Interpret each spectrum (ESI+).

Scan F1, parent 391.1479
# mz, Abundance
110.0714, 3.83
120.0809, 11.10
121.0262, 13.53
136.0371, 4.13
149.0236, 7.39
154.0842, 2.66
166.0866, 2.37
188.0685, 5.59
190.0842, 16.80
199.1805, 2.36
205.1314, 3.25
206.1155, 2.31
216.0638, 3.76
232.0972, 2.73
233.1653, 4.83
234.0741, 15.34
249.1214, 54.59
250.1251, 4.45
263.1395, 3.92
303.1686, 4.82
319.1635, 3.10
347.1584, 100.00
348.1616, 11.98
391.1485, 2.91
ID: Likely formula C17H24N2O7 ([M+Na]+, ion C17H24N2NaO7+). (p = 0.95). It comes off at 239 s.
Peak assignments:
- 121.0262: C5H6NaO2+
- 136.0371: C5H7NNaO2+
- 149.0236: C8H5O3+
- 188.0685: C9H11NNaO2+
- 190.0842: C9H13NNaO2+
- 233.1653: C14H21N2O+ loss of C3H3NaO6
- 234.0741: C10H13NNaO4+ loss of C7H11NO3
- 249.1214: C11H18N2NaO3+ loss of C6H6O4
- 303.1686: C15H24N2NaO3+ loss of C2O4
- 347.1584: C16H24N2NaO5+ loss of CO2
- 391.1485: C17H24N2NaO7+ (precursor)

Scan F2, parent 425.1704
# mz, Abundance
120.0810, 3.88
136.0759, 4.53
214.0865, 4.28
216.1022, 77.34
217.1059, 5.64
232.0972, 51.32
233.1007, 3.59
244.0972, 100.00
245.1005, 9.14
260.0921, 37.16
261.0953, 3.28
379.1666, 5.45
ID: The ion is C23H25N2O6+. (p = 0.94). It comes off at 267 s.
Peak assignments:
- 214.0865: C13H12NO2+
- 216.1022: C13H14NO2+
- 232.0972: C13H14NO3+ loss of C10H11NO3
- 244.0972: C14H14NO3+ loss of C9H11NO3
- 260.0921: C14H14NO4+ loss of C9H11NO2
- 379.1666: C22H23N2O4+ loss of CH2O2

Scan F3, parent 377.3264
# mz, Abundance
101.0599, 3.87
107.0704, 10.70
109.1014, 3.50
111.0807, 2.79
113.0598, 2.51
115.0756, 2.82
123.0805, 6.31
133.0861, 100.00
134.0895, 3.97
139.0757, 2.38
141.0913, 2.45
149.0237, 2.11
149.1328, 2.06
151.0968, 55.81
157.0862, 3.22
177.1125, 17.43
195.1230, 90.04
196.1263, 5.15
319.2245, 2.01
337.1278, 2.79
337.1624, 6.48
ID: Likely formula C21H44O5 ([M+H]+, ion C21H45O5+). Class: Organooxygen compounds. (p = 0.96). It comes off at 485 s.
Peak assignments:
- 107.0704: C4H11O3+
- 123.0805: C8H11O+
- 151.0968: C6H15O4+
- 195.1230: C8H19O5+ loss of C13H26
Ranked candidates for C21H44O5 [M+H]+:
- 2-[2-[2-(2-tridecoxyethoxy)ethoxy]ethoxy]ethanol, CCCCCCCCCCCCCOCCOCCOCCOCCO: 0.45
- 2-[2-[2-[2-(11-methyldodecoxy)ethoxy]ethoxy]ethoxy]ethanol, CC(C)CCCCCCCCCCOCCOCCOCCOCCO: 0.06
- none of these: 0.49

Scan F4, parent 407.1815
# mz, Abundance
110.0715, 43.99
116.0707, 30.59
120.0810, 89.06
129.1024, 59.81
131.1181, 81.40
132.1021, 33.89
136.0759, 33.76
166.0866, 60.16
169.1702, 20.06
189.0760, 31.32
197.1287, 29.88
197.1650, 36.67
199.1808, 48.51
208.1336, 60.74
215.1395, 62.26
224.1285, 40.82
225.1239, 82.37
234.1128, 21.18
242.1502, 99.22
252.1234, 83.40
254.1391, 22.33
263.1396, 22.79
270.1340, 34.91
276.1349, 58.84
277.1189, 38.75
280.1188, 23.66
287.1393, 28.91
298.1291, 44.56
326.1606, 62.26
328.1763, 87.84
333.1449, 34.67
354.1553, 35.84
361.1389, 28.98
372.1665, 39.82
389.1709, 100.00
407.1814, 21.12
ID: The ion is C20H27N2O7+. Another ion of the same compound would help confirm this. (p = 0.97). It comes off at 163 s.
Peak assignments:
- 116.0707: C5H10NO2+
- 131.1181: C6H15N2O+
- 132.1021: C6H14NO2+
- 166.0866: C9H12NO2+
- 169.1702: C10H21N2+
- 189.0760: C8H13O5+
- 197.1287: C10H17N2O2+
- 197.1650: C11H21N2O+
- 208.1336: C12H18NO2+ loss of C8H9NO5
- 215.1395: C10H19N2O3+ loss of C10H8O4
- 224.1285: C12H18NO3+ loss of C8H9NO4
- 225.1239: C11H17N2O3+ loss of C9H10O4
- 234.1128: C13H16NO3+ loss of C7H11NO4
- 252.1234: C13H18NO4+ loss of C7H9NO3
- 254.1391: C13H20NO4+ loss of C7H7NO3
- 263.1396: C14H19N2O3+ loss of C6H8O4
- 270.1340: C13H20NO5+ loss of C7H7NO2
- 276.1349: C16H20O4+•
- 277.1189: C14H17N2O4+ loss of C6H10O3
- 280.1188: C14H18NO5+ loss of C6H9NO2
- 287.1393: C16H19N2O3+ loss of C4H8O4
- 298.1291: C14H20NO6+ loss of C6H7NO
- 326.1606: C16H24NO6+ loss of C4H3NO
- 333.1449: C17H21N2O5+ loss of C3H6O2
- 354.1553: C17H24NO7+ loss of C3H3N
- 361.1389: C18H21N2O6+ loss of C2H6O
- 389.1709: C20H25N2O6+ loss of H2O
- 407.1814: C20H27N2O7+ (precursor)

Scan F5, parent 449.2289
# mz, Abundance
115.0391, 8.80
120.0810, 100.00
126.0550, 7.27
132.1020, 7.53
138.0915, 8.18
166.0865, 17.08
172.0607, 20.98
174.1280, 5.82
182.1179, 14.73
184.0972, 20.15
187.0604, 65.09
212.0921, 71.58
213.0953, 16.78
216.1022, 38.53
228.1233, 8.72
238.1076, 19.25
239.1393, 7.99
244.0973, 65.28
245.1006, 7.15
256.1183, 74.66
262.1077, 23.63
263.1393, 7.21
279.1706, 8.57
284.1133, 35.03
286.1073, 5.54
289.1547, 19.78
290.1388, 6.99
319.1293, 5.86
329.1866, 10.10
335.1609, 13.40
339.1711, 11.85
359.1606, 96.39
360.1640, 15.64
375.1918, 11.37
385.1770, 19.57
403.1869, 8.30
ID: Likely formula C23H32N2O7 ([M+H]+, ion C23H33N2O7+). (p = 0.96). It comes off at 240 s.
Peak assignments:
- 115.0391: C5H7O3+
- 126.0550: C6H8NO2+
- 132.1020: C6H14NO2+
- 138.0915: C8H12NO+
- 166.0865: C9H12NO2+
- 172.0607: C7H10NO4+
- 174.1280: C12H16N+
- 182.1179: C10H16NO2+
- 184.0972: C9H14NO3+
- 187.0604: C8H11O5+
- 212.0921: C10H14NO4+
- 216.1022: C13H14NO2+
- 228.1233: C11H18NO4+
- 238.1076: C12H16NO4+
- 239.1393: C12H19N2O3+
- 244.0973: C14H14NO3+
- 256.1183: C12H18NO5+ loss of C11H15NO2
- 262.1077: C14H16NO4+ loss of C9H17NO3
- 263.1393: C14H19N2O3+ loss of C9H14O4
- 279.1706: C15H23N2O3+ loss of C8H10O4
- 284.1133: C13H18NO6+ loss of C10H15NO
- 286.1073: C16H16NO4+ loss of C7H17NO3
- 289.1547: C16H21N2O3+ loss of C7H12O4
- 290.1388: C16H20NO4+ loss of C7H13NO3
- 319.1293: C16H19N2O5+ loss of C7H14O2
- 329.1866: C19H25N2O3+ loss of C4H8O4
- 335.1609: C17H23N2O5+ loss of C6H10O2
- 339.1711: C20H23N2O3+ loss of C3H10O4
- 359.1606: C19H23N2O5+ loss of C4H10O2
- 375.1918: C20H27N2O5+ loss of C3H6O2
- 385.1770: C21H25N2O5+ loss of C2H8O2
- 403.1869: C21H27N2O6+ loss of C2H6O

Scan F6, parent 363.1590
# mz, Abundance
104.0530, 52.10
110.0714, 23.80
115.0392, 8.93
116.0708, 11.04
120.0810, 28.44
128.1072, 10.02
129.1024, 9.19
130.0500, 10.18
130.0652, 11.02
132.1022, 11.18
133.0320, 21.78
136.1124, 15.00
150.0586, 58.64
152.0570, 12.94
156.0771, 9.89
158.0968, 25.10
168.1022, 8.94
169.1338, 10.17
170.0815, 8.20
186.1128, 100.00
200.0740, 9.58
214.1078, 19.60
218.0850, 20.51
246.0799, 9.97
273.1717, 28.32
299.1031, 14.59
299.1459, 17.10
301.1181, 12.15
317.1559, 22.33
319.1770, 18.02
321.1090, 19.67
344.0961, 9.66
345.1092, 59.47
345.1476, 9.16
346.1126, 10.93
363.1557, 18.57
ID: Likely formula C15H26N2O6S ([M+H]+, ion C15H27N2O6S+). Class: Carboxylic acids and derivatives. (p = 0.96). It comes off at 180 s.
Peak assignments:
- 104.0530: C4H10NS+
- 115.0392: C5H7O3+
- 116.0708: C5H10NO2+
- 128.1072: C7H14NO+
- 130.0500: C5H8NO3+
- 130.0652: C9H8N+
- 132.1022: C6H14NO2+
- 133.0320: C5H9O2S+
- 136.1124: C9H14N+
- 150.0586: C5H12NO2S+
- 158.0968: C11H12N+
- 168.1022: C9H14NO2+ loss of C6H13NO4S
- 169.1338: C9H17N2O+ loss of C6H10O5S
- 170.0815: C8H12NO3+ loss of C7H15NO3S
- 186.1128: C9H16NO3+ loss of C6H11NO3S
- 200.0740: C9H14NO2S+ loss of C6H13NO4
- 214.1078: C10H16NO4+ loss of C5H11NO2S
- 218.0850: C9H16NO3S+ loss of C6H11NO3
- 246.0799: C10H16NO4S+ loss of C5H11NO2
- 345.1476: C15H25N2O5S+ loss of H2O
- 363.1557: C15H27N2O6S+ (precursor)

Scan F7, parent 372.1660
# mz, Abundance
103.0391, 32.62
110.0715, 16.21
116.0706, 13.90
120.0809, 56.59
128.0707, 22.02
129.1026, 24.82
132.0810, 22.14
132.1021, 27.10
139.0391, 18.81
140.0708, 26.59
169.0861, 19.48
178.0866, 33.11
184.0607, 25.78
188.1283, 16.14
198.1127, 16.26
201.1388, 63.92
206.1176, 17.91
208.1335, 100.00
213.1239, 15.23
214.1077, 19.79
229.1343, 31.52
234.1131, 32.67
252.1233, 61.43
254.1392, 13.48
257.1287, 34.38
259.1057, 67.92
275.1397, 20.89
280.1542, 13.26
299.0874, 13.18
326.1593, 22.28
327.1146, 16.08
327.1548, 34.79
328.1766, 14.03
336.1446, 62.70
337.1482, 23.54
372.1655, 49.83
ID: Likely formula C17H25NO8 ([M+H]+, ion C17H26NO8+). (p = 0.91). It comes off at 174 s.
Peak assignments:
- 103.0391: C4H7O3+
- 116.0706: C5H10NO2+
- 128.0707: C6H10NO2+
- 132.0810: C9H10N+
- 132.1021: C6H14NO2+
- 139.0391: C7H7O3+
- 140.0708: C7H10NO2+
- 169.0861: C9H13O3+
- 178.0866: C10H12NO2+ loss of C7H14O6
- 184.0607: C8H10NO4+ loss of C9H16O4
- 188.1283: C9H18NO3+ loss of C8H8O5
- 198.1127: C10H16NO3+ loss of C7H10O5
- 206.1176: C12H16NO2+ loss of C5H10O6
- 208.1335: C12H18NO2+ loss of C5H8O6
- 214.1077: C10H16NO4+ loss of C7H10O4
- 234.1131: C13H16NO3+ loss of C4H10O5
- 252.1233: C13H18NO4+ loss of C4H8O4
- 254.1392: C13H20NO4+ loss of C4H6O4
- 259.1057: C11H17NO6+•
- 280.1542: C15H22NO4+ loss of C2H4O4
- 326.1593: C16H24NO6+ loss of CH2O2
- 328.1766: C16H26NO6+ loss of CO2
- 336.1446: C17H22NO6+ loss of 2 H2O
- 372.1655: C17H26NO8+ (precursor)

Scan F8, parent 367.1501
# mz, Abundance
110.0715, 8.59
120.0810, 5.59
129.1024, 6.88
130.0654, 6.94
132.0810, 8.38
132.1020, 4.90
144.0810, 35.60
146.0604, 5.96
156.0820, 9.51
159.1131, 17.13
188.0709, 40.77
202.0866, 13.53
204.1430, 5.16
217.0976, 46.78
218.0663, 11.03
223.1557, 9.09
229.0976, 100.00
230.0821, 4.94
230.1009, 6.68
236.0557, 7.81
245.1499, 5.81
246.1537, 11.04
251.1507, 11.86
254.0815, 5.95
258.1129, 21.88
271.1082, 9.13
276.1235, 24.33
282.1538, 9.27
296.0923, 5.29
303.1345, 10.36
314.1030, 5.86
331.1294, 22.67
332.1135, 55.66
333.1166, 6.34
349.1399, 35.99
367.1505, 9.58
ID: Likely formula C17H22N2O7 ([M+H]+, ion C17H23N2O7+). (p = 1.00). It comes off at 67 s.
Peak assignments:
- 130.0654: C9H8N+
- 132.0810: C9H10N+
- 132.1020: C6H14NO2+
- 144.0810: C10H10N+
- 146.0604: C9H8NO+
- 159.1131: C7H15N2O2+
- 188.0709: C11H10NO2+ loss of C6H13NO5
- 202.0866: C12H12NO2+ loss of C5H11NO5
- 217.0976: C12H13N2O2+ loss of C5H10O5
- 218.0663: C8H12NO6+ loss of C9H11NO
- 229.0976: C13H13N2O2+ loss of C4H10O5
- 230.0821: C13H12NO3+ loss of C4H11NO4
- 236.0557: C11H10NO5+ loss of C6H13NO2
- 254.0815: C15H12NO3+ loss of C2H11NO4
- 258.1129: C15H16NO3+ loss of C2H7NO4
- 271.1082: C15H15N2O3+ loss of C2H8O4
- 276.1235: C15H18NO4+ loss of C2H5NO3
- 296.0923: C17H14NO4+ loss of H9NO3
- 303.1345: C16H19N2O4+ loss of CH2O2 + H2O
- 314.1030: C17H16NO5+ loss of 2 H2O + NH3
- 331.1294: C17H19N2O5+ loss of 2 H2O
- 332.1135: C17H18NO6+ loss of H2O + NH3
- 349.1399: C17H21N2O6+ loss of H2O
- 367.1505: C17H23N2O7+ (precursor)

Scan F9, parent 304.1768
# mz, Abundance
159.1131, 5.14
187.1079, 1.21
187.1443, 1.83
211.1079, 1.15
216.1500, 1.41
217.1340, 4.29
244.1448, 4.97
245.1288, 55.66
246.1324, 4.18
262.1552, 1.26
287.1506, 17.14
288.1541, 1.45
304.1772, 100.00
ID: Likely formula C15H21N5O2 ([M+H]+, ion C15H22N5O2+). Class: Carboxylic acids and derivatives. (p = 0.97). It comes off at 49 s.
Peak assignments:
- 159.1131: C7H15N2O2+ loss of C8H7N3
- 217.1340: C13H17N2O+ loss of C2H5N3O
- 244.1448: C14H18N3O+ loss of CH4N2O
- 245.1288: C14H17N2O2+ loss of CH5N3
- 287.1506: C15H19N4O2+ loss of NH3
- 304.1772: C15H22N5O2+ (precursor)
Ranked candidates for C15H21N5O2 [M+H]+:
- N=C(N)NCCCC1NC(=O)C(Cc2ccccc2)NC1=O: 0.38
- none of these: 0.62

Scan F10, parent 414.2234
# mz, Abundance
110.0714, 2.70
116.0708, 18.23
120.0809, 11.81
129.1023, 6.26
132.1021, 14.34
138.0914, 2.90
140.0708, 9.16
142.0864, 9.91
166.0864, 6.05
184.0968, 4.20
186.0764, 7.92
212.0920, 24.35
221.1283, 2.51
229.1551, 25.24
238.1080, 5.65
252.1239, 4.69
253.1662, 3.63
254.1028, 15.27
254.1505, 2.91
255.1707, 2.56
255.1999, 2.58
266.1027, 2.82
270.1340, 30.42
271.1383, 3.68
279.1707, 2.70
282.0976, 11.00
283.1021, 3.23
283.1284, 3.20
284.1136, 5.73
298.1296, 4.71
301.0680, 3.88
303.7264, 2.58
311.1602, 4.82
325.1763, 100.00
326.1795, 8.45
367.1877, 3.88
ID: Likely formula C19H31N3O7 ([M+H]+, ion C19H32N3O7+). (p = 0.95). It comes off at 192 s.
Peak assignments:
- 116.0708: C5H10NO2+
- 132.1021: C6H14NO2+
- 140.0708: C7H10NO2+
- 142.0864: C7H12NO2+
- 166.0864: C9H12NO2+
- 184.0968: C9H14NO3+
- 186.0764: C8H12NO4+
- 212.0920: C10H14NO4+
- 229.1551: C11H21N2O3+ loss of C8H11NO4
- 238.1080: C12H16NO4+ loss of C7H16N2O3
- 252.1239: C13H18NO4+ loss of C6H14N2O3
- 254.1028: C12H16NO5+ loss of C7H16N2O2
- 270.1340: C13H20NO5+ loss of C6H12N2O2
- 282.0976: C13H16NO6+ loss of C6H16N2O
- 284.1136: C13H18NO6+ loss of C6H14N2O
- 298.1296: C14H20NO6+ loss of C5H12N2O
- 311.1602: C15H23N2O5+ loss of C4H9NO2
- 325.1763: C16H25N2O5+ loss of C3H7NO2

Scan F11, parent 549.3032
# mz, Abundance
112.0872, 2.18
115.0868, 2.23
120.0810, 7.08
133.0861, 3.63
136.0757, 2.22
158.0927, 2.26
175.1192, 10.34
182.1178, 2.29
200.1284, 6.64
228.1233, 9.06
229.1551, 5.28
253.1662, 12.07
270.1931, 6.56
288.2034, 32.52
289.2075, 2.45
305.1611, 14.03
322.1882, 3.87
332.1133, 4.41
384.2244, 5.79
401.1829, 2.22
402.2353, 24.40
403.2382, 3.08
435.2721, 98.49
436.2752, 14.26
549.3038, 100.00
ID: Likely formula C26H40N6O7 ([M+H]+, ion C26H41N6O7+). (p = 0.91). It comes off at 227 s.
Peak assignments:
- 175.1192: C6H15N4O2+
- 200.1284: C10H18NO3+
- 228.1233: C11H18NO4+
- 229.1551: C11H21N2O3+
- 253.1662: C12H21N4O2+
- 270.1931: C12H24N5O2+
- 288.2034: C12H26N5O3+
- 305.1611: C15H21N4O3+
- 332.1133: C17H18NO6+
- 384.2244: C17H30N5O5+ loss of C9H11NO2
- 402.2353: C17H32N5O6+ loss of C9H9NO
- 435.2721: C21H35N6O4+ loss of C5H6O3
- 549.3038: C26H41N6O7+ (precursor)

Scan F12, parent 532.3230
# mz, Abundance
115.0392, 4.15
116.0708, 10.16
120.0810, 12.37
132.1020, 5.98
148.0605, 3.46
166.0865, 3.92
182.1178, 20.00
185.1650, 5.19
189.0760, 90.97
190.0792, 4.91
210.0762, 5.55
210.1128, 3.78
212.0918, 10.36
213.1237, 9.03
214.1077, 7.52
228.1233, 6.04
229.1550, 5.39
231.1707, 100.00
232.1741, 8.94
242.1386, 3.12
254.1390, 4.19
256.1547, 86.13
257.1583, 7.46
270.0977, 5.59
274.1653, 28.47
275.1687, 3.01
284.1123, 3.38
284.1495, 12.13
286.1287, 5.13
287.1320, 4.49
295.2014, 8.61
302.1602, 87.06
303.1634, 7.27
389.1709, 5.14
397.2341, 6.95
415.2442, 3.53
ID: Likely formula C25H45N3O9 ([M+H]+, ion C25H46N3O9+). Class: Carboxylic acids and derivatives. (p = 0.95). It comes off at 237 s.
Peak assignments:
- 115.0392: C5H7O3+
- 116.0708: C5H10NO2+
- 132.1020: C6H14NO2+
- 182.1178: C10H16NO2+
- 185.1650: C10H21N2O+
- 189.0760: C8H13O5+
- 210.0762: C10H12NO4+
- 212.0918: C10H14NO4+
- 213.1237: C10H17N2O3+
- 214.1077: C10H16NO4+
- 228.1233: C11H18NO4+
- 229.1550: C11H21N2O3+
- 231.1707: C11H23N2O3+
- 254.1390: C13H20NO4+
- 256.1547: C13H22NO4+
- 270.0977: C12H16NO6+
- 274.1653: C13H24NO5+
- 284.1495: C14H22NO5+
- 286.1287: C13H20NO6+
- 295.2014: C16H27N2O3+
- 302.1602: C14H24NO6+
- 397.2341: C20H33N2O6+ loss of C5H13NO3

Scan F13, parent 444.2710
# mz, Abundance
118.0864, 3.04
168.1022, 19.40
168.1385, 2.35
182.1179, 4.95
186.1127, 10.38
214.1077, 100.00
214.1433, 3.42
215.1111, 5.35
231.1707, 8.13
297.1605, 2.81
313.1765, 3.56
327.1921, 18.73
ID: Likely formula C21H37N3O7 ([M+H]+, ion C21H38N3O7+). (p = 0.91). It comes off at 248 s.
Peak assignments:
- 168.1022: C9H14NO2+
- 182.1179: C10H16NO2+
- 186.1127: C9H16NO3+
- 214.1077: C10H16NO4+
- 231.1707: C11H23N2O3+
- 327.1921: C16H27N2O5+ loss of C5H11NO2

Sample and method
Source: Rhizobacter sp. OV335
MS platform: Q Exactive
This injection: extract: methanol-water (1:1); strain: Rhizobacter sp. OV335; method: C18 reverse phase, positive mode, Q Exactive; material: culture supernatant; medium: R2A
Dataset: Populus trees 153 microbial isolates
